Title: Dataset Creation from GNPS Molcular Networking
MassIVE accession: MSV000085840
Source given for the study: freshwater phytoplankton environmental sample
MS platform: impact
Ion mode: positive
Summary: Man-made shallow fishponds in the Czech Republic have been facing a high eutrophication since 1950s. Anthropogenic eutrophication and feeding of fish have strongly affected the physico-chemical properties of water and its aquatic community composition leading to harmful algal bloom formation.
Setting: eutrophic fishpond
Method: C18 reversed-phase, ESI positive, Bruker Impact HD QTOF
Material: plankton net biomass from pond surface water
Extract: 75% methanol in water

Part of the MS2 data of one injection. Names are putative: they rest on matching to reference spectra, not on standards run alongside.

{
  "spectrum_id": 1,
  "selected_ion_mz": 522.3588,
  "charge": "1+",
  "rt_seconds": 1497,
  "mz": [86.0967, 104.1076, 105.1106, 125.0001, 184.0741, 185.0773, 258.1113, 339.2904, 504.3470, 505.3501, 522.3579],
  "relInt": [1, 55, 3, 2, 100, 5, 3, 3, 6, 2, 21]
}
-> lysophosphatidylcholine; LPC 18:1; C26H52NO7P; [M+H]+. Double-bond position and branching are not determined.
Peak assignments: 104.1076 C5H14NO+; 184.0741 C5H15NO4P+; 504.3470 C26H51NO6P+ loss of H2O; 522.3579 precursor

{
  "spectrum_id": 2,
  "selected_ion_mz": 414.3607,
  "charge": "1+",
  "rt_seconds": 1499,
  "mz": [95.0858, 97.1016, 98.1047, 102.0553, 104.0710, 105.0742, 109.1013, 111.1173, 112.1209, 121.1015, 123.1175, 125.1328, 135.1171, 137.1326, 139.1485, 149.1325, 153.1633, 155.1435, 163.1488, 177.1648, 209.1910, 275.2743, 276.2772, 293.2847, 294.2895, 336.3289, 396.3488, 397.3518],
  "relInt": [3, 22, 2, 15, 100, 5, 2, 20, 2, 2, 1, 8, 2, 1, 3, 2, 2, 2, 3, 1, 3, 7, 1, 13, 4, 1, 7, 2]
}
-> Ion formula C24H48NO4+; adduct and structure open. Likely class: Carboxylic acids and derivatives. (p = 1.00).
Peak assignments: 97.1016 C7H13+; 102.0553 C4H8NO2+; 104.0710 C4H10NO2+; 111.1173 C8H15+; 125.1328 C9H17+; 293.2847 C20H37O+; 396.3488 C24H46NO3+ loss of H2O

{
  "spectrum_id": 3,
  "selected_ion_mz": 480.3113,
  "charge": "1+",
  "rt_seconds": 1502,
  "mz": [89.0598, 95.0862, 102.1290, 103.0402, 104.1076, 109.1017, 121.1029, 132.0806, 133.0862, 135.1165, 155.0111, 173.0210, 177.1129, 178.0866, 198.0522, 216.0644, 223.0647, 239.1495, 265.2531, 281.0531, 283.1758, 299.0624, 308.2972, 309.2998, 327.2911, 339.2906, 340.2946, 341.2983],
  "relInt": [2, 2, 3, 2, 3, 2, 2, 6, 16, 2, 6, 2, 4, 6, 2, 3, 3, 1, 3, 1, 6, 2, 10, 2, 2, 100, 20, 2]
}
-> Fragments are those of a lysophosphatidylethanolamine. Mass fits LPE 18:1, C23H46NO7P, as [M+H]+. Double-bond position and branching are not determined.
Peak assignments: 132.0806 C9H10N+; 133.0862 C6H13O3+; 155.0111 C3H8O5P+; 177.1129 C8H17O4+; 178.0866 C10H12NO2+; 308.2972 C20H38NO+; 339.2906 C21H39O3+

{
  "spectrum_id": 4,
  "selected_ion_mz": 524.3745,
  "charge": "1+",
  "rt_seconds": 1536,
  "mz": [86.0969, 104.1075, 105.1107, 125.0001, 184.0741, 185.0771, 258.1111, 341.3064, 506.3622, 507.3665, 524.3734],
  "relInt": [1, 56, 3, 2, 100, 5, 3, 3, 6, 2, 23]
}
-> Lipid: LPC 18:0 (C26H54NO7P, [M+H]+).
Peak assignments: 104.1075 C5H14NO+; 184.0741 C5H15NO4P+; 506.3622 C26H53NO6P+ loss of H2O; 524.3734 precursor

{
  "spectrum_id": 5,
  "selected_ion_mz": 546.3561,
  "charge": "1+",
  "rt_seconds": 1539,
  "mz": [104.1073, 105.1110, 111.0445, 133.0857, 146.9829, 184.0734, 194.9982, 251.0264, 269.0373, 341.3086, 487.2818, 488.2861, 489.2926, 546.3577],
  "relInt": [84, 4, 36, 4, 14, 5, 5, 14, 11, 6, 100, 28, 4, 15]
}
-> [M+Na]+ of C26H54NO7P. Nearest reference: LPC 18:0; the fit is partial.
Peak assignments: 104.1073 C5H14NO+; 146.9829 C2H5NaO4P+; 487.2818 C23H45NaO7P+ loss of C3H9N; 546.3577 precursor

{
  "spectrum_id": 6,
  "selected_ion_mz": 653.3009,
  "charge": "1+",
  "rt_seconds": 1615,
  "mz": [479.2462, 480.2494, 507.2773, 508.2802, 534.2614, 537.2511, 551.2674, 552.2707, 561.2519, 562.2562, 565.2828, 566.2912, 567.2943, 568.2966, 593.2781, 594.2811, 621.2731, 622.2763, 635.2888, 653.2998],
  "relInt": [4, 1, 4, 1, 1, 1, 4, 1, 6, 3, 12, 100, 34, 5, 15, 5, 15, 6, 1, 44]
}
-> Likely formula C37H40N4O7 ([M+H]+, ion C37H41N4O7+). (p = 0.97).
Candidates for C37H40N4O7 [M+H]+, with the chance of each: C=Cc1c(C)c2cc3nc(c4c5nc(cc6[nH]c(cc1[nH]2)c(C)c6CC)C(C)=C5C(=O)OC4(OC)C(=O)OC)C(CCC(=O)OC)C3C (15%); C=Cc1c(C)c2cc3nc(c(C(=O)C(=O)OC)c4nc(cc5[nH]c(cc1[nH]2)c(C)c5CC)C(C)=C4C(=O)OC)C(CCC(=O)OC)C3C (in silico) (5%); not listed (80%)
Peak assignments: 561.2519 C34H33N4O4+ loss of C3H8O3; 565.2828 C34H37N4O4+ loss of C3H4O3; 593.2781 C35H37N4O5+ loss of C2H4O2; 621.2731 C36H37N4O6+ loss of CH4O; 653.2998 precursor

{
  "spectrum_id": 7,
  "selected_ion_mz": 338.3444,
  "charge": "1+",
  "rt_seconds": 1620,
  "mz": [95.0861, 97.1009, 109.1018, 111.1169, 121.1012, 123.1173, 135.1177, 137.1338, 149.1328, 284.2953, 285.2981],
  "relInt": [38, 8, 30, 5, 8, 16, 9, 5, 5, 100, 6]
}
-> Likely formula C22H43NO ([M+H]+, ion C22H44NO+). (p = 0.75).
Peak assignments: 95.0861 C7H11+; 97.1009 C7H13+; 109.1018 C8H13+; 111.1169 C8H15+; 121.1012 C9H13+; 123.1173 C9H15+; 135.1177 C10H15+; 137.1338 C10H17+; 149.1328 C11H17+; 284.2953 C18H38NO+ loss of C4H6

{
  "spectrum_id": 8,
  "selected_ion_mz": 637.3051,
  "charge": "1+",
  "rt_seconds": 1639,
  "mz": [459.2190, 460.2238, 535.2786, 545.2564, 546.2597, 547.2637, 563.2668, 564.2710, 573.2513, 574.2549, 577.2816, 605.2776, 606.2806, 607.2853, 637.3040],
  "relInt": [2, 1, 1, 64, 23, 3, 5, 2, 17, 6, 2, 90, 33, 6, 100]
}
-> Likely formula C37H40N4O6 ([M+H]+, ion C37H41N4O6+). (p = 0.99).
Candidates for C37H40N4O6 [M+H]+, with the chance of each: C=Cc1c(C)c2cc3[nH]c(cc4nc(c(CC(=O)OC)c5nc(cc1[nH]2)C(C)=C5C(=O)OC)C(CCC(=O)OC)C4C)c(C)c3C=C (33%); C=Cc1cc2cc3[nH]c(cc4nc(cc5nc(cc1[nH]2)C(C)=C5CCC(=O)OC)C(CCC(=O)OC)=C4C)c(C)c3CCC(=O)OC (3%); not listed (64%)
Peak assignments: 545.2564 C34H33N4O3+ loss of C3H8O3; 563.2668 C34H35N4O4+ loss of C3H6O2; 573.2513 C35H33N4O4+ loss of C2H8O2; 605.2776 C36H37N4O5+ loss of CH4O; 637.3040 precursor

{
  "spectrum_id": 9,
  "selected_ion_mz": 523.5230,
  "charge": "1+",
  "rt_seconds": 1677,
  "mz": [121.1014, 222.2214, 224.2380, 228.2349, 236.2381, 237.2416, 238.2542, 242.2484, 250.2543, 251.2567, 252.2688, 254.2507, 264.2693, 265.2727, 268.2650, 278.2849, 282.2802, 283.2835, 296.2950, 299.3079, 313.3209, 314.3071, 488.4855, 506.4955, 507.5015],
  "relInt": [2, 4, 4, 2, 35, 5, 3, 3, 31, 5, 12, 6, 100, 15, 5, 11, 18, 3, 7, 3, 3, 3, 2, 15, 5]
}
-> Best ion formula, uncertain: C33H67N2O2+. (p = 0.84).
Peak assignments: 236.2381 C16H30N+; 250.2543 C17H32N+; 252.2688 C17H34N+; 264.2693 C18H34N+; 268.2650 C17H34NO+; 278.2849 C19H36N+; 282.2802 C18H36NO+; 296.2950 C19H38NO+; 506.4955 C33H64NO2+ loss of NH3

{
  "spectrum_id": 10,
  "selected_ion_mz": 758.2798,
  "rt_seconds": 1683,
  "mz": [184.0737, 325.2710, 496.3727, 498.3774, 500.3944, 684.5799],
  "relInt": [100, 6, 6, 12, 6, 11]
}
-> No confident match or formula.

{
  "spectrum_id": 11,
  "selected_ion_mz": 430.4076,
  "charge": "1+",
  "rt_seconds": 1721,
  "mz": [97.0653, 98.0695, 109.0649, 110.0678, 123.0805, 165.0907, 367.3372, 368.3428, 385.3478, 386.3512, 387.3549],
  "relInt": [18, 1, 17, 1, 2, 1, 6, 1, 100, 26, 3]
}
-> Ion formula C29H52NO+; adduct and structure open. (p = 0.98).
Peak assignments: 97.0653 C6H9O+; 109.0649 C7H9O+; 367.3372 C27H43+ loss of C2H9NO; 385.3478 C27H45O+ loss of C2H7N

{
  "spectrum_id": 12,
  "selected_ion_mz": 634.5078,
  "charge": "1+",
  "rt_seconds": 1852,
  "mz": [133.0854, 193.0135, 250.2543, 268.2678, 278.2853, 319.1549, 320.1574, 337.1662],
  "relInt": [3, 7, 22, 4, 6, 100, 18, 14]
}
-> Ion formula C38H68NO6+; adduct and structure open. Likely class: Benzene and substituted derivatives. (p = 0.93).
Peak assignments: 193.0135 C9H5O5+; 250.2543 C17H32N+; 278.2853 C19H36N+; 319.1549 C18H23O5+; 337.1662 C18H25O6+
